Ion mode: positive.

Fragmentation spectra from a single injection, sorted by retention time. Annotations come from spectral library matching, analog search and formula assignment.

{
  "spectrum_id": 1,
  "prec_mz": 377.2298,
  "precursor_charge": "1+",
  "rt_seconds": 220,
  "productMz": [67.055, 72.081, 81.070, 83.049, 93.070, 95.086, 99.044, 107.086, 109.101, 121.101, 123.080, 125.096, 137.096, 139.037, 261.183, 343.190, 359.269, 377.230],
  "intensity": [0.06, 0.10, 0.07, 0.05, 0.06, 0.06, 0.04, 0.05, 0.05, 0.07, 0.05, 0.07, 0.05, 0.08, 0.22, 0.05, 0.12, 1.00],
  "label": ["C5H7+", "", "C6H9+", "C5H7O+", "C7H9+", "C7H11+", "C5H7O2+", "C8H11+", "C8H13+", "C9H13+", "C8H11O+", "C8H13O+", "C9H13O+", "C5H8NaO3+", "C15H26NaO2+ (C5H8O3 lost)", "", "", "C20H34NaO5+ (precursor)"]
}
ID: C20H34NaO5+; most likely C20H34O5 as [M+Na]+. No structure assigned. Estimated probability 0.95.

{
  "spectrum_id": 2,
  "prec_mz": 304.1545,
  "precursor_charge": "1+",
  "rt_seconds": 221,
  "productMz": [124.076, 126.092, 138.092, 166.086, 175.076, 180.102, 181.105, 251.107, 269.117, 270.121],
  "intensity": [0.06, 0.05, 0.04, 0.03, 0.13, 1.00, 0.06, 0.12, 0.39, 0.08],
  "label": ["", "", "", "", "C11H11O2+ (C6H11NO2 lost)", "C10H14NO2+ (C7H8O2 lost)", "", "C17H15O2+ (2 H2O + NH3 lost)", "C17H17O3+ (H2O + NH3 lost)", ""]
}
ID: Ion formula C17H22NO4+; adduct and structure open. Estimated probability 1.00.

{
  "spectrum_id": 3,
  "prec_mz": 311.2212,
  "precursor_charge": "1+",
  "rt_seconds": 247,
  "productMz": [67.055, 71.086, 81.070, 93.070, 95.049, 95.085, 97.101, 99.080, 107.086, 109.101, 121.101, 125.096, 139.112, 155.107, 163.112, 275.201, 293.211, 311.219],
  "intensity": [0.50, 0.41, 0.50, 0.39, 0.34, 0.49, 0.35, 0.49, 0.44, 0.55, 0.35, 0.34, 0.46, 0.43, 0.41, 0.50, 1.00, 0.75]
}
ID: Not annotated.

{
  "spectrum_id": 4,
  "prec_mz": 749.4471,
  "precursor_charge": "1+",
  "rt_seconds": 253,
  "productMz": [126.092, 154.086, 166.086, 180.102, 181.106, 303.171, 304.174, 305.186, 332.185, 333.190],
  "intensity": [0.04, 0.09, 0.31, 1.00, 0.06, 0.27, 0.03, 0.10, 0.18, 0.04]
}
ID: No annotation.

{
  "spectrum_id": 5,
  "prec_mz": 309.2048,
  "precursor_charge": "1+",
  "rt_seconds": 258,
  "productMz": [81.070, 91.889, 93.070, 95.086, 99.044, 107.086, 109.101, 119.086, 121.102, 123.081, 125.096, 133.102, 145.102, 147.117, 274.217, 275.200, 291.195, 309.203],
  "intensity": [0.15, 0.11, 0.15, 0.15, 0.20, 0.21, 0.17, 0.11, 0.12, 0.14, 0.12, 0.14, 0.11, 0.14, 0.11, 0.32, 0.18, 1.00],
  "label": ["C6H9+", "", "C7H9+", "C7H11+", "C5H7O2+", "C8H11+", "C8H13+", "C9H11+ (C9H18O4 lost)", "C9H13+ (C9H16O4 lost)", "C8H11O+ (C10H18O3 lost)", "C8H13O+ (C10H16O3 lost)", "C10H13+ (C8H16O4 lost)", "C11H13+ (C7H16O4 lost)", "C11H15+ (C7H14O4 lost)", "", "", "C18H27O3+ (H2O lost)", "C18H29O4+ (precursor)"]
}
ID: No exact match. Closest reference: FA 18:4;O ([M+H]+ 293.2111), shifted by +15.9949 (+O). (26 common, 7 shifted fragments) So [M+H]+ of C18H28O4. Treat the relationship as a lead only.

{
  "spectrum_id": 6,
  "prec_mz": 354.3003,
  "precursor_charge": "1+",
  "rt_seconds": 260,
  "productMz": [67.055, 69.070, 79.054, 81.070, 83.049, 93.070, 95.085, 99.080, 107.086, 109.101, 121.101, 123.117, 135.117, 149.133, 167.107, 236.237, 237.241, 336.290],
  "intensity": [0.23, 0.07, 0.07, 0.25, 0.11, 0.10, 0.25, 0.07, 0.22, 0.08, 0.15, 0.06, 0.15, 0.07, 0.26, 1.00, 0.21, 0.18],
  "label": ["C5H7+", "C5H9+", "C6H7+", "C6H9+", "C5H7O+", "C7H9+", "C7H11+", "C6H11O+", "C8H11+", "C8H13+", "C9H13+", "C9H15+", "C10H15+", "C11H17+", "C10H15O2+ (C11H25NO lost)", "C16H30N+ (C5H10O3 lost)", "", "C21H38NO2+ (H2O lost)"]
}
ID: C21H40NO3+; most likely C21H39NO3 as [M+H]+. No structure assigned. Estimated probability 0.88.

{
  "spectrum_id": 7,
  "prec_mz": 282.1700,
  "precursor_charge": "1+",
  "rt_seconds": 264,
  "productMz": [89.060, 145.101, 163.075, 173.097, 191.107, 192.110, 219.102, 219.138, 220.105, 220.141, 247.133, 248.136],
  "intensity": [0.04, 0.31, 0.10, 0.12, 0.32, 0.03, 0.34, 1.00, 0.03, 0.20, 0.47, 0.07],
  "label": ["", "C11H13+ (C4H11NO4 lost)", "C10H11O2+ (C5H13NO2 lost)", "C12H13O+ (C3H11NO3 lost)", "C12H15O2+ (C3H9NO2 lost)", "", "C13H15O3+ (C2H9NO lost)", "C14H19O2+ (CH5NO2 lost)", "", "", "C15H19O3+ (H2O + NH3 lost)", ""]
}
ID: C15H24NO4+; most likely C15H20O4 as [M+NH4]+. No structure assigned. Estimated probability 0.96.
Candidates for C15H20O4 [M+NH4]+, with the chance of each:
2-[4-(3-ethoxy-2-methyl-3-oxopropyl)phenyl]propanoic acid, CCOC(=O)C(C)Cc1ccc(C(C)C(=O)O)cc1 (23%)
not listed (77%)

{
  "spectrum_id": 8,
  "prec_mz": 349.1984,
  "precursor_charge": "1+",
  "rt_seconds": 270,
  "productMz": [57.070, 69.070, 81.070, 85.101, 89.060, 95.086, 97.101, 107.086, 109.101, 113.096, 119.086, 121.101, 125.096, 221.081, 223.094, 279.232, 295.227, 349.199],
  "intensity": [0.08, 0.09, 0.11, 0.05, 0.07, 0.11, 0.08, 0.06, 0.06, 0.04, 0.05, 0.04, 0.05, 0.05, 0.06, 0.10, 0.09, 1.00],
  "label": ["C4H9+", "C5H9+", "C6H9+", "C6H13+", "", "C7H11+", "C7H13+", "C8H11+", "C8H13+", "C7H13O+", "C9H11+", "C9H13+", "C8H13O+", "", "C10H16NaO4+ (C8H14O lost)", "", "", "C18H30NaO5+ (precursor)"]
}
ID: C18H30NaO5+; most likely C18H30O5 as [M+Na]+. No structure assigned. Estimated probability 0.91.

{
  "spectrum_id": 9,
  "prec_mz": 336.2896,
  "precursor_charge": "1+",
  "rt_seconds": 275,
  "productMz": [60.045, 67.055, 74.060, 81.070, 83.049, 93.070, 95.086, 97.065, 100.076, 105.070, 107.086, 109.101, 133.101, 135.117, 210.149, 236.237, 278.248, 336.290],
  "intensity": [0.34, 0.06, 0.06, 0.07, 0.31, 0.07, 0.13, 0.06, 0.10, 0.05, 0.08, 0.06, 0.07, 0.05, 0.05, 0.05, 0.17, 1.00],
  "label": ["C2H6NO+", "C5H7+", "C3H8NO+", "C6H9+", "C5H7O+", "C7H9+", "C7H11+", "C6H9O+", "C5H10NO+", "C8H9+", "C8H11+", "C8H13+", "C10H13+", "C10H15+", "C12H20NO2+ (C9H18 lost)", "C16H30N+ (C5H8O2 lost)", "C18H32NO+ (C3H6O lost)", "C21H38NO2+ (precursor)"]
}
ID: Ion formula C21H38NO2+; adduct and structure open. Estimated probability 0.99.

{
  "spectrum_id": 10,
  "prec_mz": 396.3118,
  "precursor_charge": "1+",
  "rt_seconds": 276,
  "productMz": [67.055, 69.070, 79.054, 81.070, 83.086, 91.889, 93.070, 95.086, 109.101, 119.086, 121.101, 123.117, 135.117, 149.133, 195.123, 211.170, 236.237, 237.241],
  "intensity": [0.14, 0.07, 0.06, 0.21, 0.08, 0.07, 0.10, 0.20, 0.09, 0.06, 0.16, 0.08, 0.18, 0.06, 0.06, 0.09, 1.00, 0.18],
  "label": ["C5H7+", "C5H9+", "C6H7+", "C6H9+", "C6H11+", "", "C7H9+", "C7H11+", "C8H13+", "C9H11+", "C9H13+", "C9H15+", "C10H15+", "C11H17+", "", "C13H23O2+ (C10H19NO2 lost)", "C16H30N+ (C7H12O4 lost)", ""]
}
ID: Ion formula C23H42NO4+; adduct and structure open. Estimated probability 0.94.

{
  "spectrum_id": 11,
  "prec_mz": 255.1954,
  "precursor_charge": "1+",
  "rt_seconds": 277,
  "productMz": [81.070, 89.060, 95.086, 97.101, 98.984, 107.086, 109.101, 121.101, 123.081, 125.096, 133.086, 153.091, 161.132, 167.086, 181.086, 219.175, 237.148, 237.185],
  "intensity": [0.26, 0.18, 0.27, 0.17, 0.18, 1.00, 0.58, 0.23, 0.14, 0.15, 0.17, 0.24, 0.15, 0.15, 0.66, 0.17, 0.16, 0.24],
  "label": ["C6H9+ (C9H18O3 lost)", "", "C7H11+ (C8H16O3 lost)", "C7H13+ (C8H14O3 lost)", "", "C8H11+ (C7H16O3 lost)", "C8H13+ (C7H14O3 lost)", "C9H13+ (C6H14O3 lost)", "C8H11O+ (C7H16O2 lost)", "C8H13O+ (C7H14O2 lost)", "", "C9H13O2+ (C6H14O lost)", "C12H17+ (C3H10O3 lost)", "", "", "C15H23O+ (2 H2O lost)", "", "C15H25O2+ (H2O lost)"]
}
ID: C15H27O3+; most likely C15H26O3 as [M+H]+. No structure assigned. Estimated probability 0.95.

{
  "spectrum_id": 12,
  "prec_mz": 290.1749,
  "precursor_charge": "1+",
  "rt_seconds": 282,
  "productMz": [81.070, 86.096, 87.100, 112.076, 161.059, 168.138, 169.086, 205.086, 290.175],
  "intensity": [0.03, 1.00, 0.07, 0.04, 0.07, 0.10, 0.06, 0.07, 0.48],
  "label": ["", "C5H12N+", "", "C6H10NO+ (C11H14O2 lost)", "C10H9O2+ (C7H15NO lost)", "C10H18NO+ (C7H6O2 lost)", "", "C12H13O3+ (C5H11N lost)", "C17H24NO3+ (precursor)"]
}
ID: [M+H]+ of C17H23NO3. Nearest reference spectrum Tetrahydropiperine, C(CCCc1ccc2c(c1)OCO2)C(=O)N1CCCCC1; the fit is partial, so an isomer is as likely.

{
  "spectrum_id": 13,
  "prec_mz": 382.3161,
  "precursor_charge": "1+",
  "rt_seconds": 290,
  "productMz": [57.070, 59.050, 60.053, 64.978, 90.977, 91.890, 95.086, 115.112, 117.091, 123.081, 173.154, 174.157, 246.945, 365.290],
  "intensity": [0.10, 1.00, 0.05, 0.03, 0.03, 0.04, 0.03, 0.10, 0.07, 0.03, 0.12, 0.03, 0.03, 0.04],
  "label": ["C4H9+", "C3H7O+", "", "", "", "", "", "C7H15O+", "C6H13O2+", "", "C10H21O2+", "", "", ""]
}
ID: C19H44NO6+; most likely C19H40O6 as [M+NH4]+. No structure assigned. Estimated probability 0.96.
Candidates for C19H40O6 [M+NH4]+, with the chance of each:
5,8,11,14-tetramethyl-4,7,10,13,16-pentaoxaicosan-2-ol, CCCCOCC(C)OCC(C)OCC(C)OCC(C)OCC(C)O (21%)
CCCCOC(C)COC(C)COC(C)COC(C)COC(C)CO (10%)
CC(C)COC(C)COC(C)COC(C)COC(C)COC(C)CO (6%)
not listed (63%)

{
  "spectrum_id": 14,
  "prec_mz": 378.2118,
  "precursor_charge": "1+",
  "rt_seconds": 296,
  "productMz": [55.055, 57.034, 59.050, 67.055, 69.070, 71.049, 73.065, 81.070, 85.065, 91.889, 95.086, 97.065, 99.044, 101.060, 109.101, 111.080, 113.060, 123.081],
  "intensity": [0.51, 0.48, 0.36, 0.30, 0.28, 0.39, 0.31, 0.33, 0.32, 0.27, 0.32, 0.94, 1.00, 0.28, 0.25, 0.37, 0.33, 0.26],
  "label": ["C4H7+", "C3H5O+", "C3H7O+", "C5H7+", "C5H9+", "C4H7O+", "C4H9O+", "C6H9+", "C5H9O+", "", "C7H11+", "C6H9O+", "C5H7O2+", "C5H9O2+", "C8H13+", "C7H11O+", "C6H9O2+", "C8H11O+"]
}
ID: Ion formula C17H32NO8+; adduct and structure open. Estimated probability 0.91.
Candidates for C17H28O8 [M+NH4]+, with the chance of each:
C(OCC(COCC1CO1)(COCC1CO1)COCC1CO1)C1CO1 (11%)
not listed (89%)

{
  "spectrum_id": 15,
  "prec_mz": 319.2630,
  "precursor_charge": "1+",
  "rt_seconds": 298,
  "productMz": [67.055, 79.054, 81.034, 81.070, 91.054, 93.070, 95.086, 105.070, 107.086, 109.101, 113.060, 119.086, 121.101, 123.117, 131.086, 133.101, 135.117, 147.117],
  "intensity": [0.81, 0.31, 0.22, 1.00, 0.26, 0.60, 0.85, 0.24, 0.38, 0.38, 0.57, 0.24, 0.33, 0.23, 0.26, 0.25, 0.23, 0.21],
  "label": ["C5H7+", "C6H7+", "C5H5O+", "C6H9+", "C7H7+", "C7H9+", "C7H11+", "C8H9+", "C8H11+", "C8H13+", "C6H9O2+", "C9H11+", "C9H13+ (C12H22O2 lost)", "C9H15+ (C12H20O2 lost)", "C10H11+ (C11H24O2 lost)", "C10H13+ (C11H22O2 lost)", "C10H15+ (C11H20O2 lost)", "C11H15+ (C10H20O2 lost)"]
}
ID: Ion formula C21H35O2+; adduct and structure open. Estimated probability 1.00.

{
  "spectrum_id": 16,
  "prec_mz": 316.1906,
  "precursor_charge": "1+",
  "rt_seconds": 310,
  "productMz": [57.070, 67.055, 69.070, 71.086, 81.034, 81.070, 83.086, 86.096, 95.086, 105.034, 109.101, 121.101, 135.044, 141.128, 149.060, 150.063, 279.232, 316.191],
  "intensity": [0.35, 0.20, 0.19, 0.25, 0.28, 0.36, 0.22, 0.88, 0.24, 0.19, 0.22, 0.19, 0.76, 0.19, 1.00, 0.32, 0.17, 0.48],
  "label": ["C4H9+", "C5H7+", "C5H9+", "C5H11+", "C5H5O+", "C6H9+", "C6H11+", "C5H12N+", "C7H11+", "C7H5O+", "C8H13+", "C9H13+ (C10H13NO3 lost)", "C8H7O2+ (C11H19NO lost)", "C9H17O+ (C10H9NO2 lost)", "C9H9O2+ (C10H17NO lost)", "", "", "C19H26NO3+ (precursor)"]
}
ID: C19H26NO3+; most likely C19H25NO3 as [M+H]+. No structure assigned. Estimated probability 0.98.
Candidates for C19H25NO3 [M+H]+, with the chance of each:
piperettine, O=C(CCCCC=Cc1ccc2c(c1)OCO2)N1CCCCC1 (18%)
not listed (82%)

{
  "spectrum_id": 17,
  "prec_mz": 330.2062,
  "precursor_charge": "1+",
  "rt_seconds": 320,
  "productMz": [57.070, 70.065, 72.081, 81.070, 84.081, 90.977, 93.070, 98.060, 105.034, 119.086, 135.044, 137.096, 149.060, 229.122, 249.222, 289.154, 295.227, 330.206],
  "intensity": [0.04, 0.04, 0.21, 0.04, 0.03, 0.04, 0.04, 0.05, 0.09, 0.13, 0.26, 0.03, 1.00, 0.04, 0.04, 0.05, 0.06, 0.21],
  "label": ["", "C4H8N+", "C4H10N+", "C6H9+", "", "", "C7H9+", "C5H8NO+", "C7H5O+", "C9H11+", "C8H7O2+ (C12H21NO lost)", "", "C9H9O2+ (C11H19NO lost)", "", "", "", "", "C20H28NO3+ (precursor)"]
}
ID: C20H28NO3+; most likely C20H27NO3 as [M+H]+. No structure assigned. Estimated probability 0.96.
Candidates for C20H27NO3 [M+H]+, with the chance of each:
Piperamide-C9:1, O=C(CCCCCCC=Cc1ccc2c(c1)OCO2)N1CCCC1 (30%)
CC(C)CNC(=O)C=CCCCC=CCc1ccc2c(c1)OCO2 (5%)
not listed (65%)

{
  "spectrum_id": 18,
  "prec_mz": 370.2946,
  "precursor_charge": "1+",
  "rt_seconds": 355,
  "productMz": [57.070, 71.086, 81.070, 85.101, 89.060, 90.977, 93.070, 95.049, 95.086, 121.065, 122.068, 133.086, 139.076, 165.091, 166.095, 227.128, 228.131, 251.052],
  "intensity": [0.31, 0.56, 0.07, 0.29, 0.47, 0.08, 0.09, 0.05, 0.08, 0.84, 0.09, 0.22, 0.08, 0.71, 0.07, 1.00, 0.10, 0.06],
  "label": ["C4H9+", "C5H11+", "C6H9+", "C6H13+", "", "", "C7H9+", "C6H7O+", "C7H11+", "C8H9O+", "", "", "C8H11O2+", "C10H13O2+", "", "C12H19O4+ (C9H21N lost)", "", ""]
}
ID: C21H40NO4+; most likely C21H36O4 as [M+NH4]+. No structure assigned. Likely class: Phenol ethers. Estimated probability 0.97.
Candidates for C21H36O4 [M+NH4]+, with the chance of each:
CCCCCCC(C)(C)c1ccc(OCCOCCOCCO)cc1 (30%)
not listed (70%)

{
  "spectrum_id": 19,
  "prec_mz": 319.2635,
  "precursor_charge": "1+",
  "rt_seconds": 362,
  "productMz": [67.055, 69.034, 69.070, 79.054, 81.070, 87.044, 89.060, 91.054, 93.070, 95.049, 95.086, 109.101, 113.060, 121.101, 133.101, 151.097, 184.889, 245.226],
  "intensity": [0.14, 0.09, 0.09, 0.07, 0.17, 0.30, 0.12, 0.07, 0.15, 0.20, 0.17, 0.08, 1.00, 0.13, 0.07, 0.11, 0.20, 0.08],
  "label": ["C5H7+", "C4H5O+", "C5H9+", "C6H7+", "C6H9+", "C4H7O2+", "", "C7H7+", "C7H9+", "C6H7O+", "C7H11+", "C8H13+", "C6H9O2+", "C9H13+ (C12H22O2 lost)", "C10H13+ (C11H22O2 lost)", "", "", "C18H29+ (C3H6O2 lost)"]
}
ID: Ion formula C21H35O2+; adduct and structure open. Estimated probability 1.00.

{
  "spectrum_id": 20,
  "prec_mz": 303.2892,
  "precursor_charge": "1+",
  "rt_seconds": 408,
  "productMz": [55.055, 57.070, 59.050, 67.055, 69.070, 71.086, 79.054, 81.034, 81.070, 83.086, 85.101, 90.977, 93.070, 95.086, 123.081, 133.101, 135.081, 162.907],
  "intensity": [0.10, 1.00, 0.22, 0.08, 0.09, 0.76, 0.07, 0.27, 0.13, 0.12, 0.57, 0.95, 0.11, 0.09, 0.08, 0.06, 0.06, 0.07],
  "label": ["C4H7+", "C4H9+", "C3H7O+", "C5H7+", "C5H9+", "C5H11+", "C6H7+", "", "C6H9+", "C6H11+", "C6H13+", "", "C7H9+", "C7H11+", "", "", "", ""]
}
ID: C18H39O3+; most likely C18H38O3 as [M+H]+. No structure assigned. Estimated probability 0.93.

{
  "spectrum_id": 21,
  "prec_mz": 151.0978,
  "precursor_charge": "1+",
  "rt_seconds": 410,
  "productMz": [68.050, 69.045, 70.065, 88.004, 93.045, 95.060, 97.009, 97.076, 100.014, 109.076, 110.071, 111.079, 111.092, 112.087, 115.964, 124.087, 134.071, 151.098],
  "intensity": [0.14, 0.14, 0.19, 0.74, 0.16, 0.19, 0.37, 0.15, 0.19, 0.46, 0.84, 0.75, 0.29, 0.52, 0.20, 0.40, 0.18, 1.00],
  "label": ["C4H6N+ (C3H5N3 lost)", "C3H5N2+ (C4H6N2 lost)", "C4H8N+ (C3H3N3 lost)", "", "C5H5N2+ (C2H6N2 lost)", "C5H7N2+ (C2H4N2 lost)", "", "C5H9N2+ (C2H2N2 lost)", "", "C6H9N2+ (CH2N2 lost)", "C5H8N3+ (C2H3N lost)", "", "C6H11N2+ (CN2 lost)", "C5H10N3+ (C2HN lost)", "", "C6H10N3+ (HCN lost)", "C7H8N3+ (NH3 lost)", "C7H11N4+ (precursor)"]
}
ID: Ion formula C7H11N4+; adduct and structure open. Estimated probability 0.96.
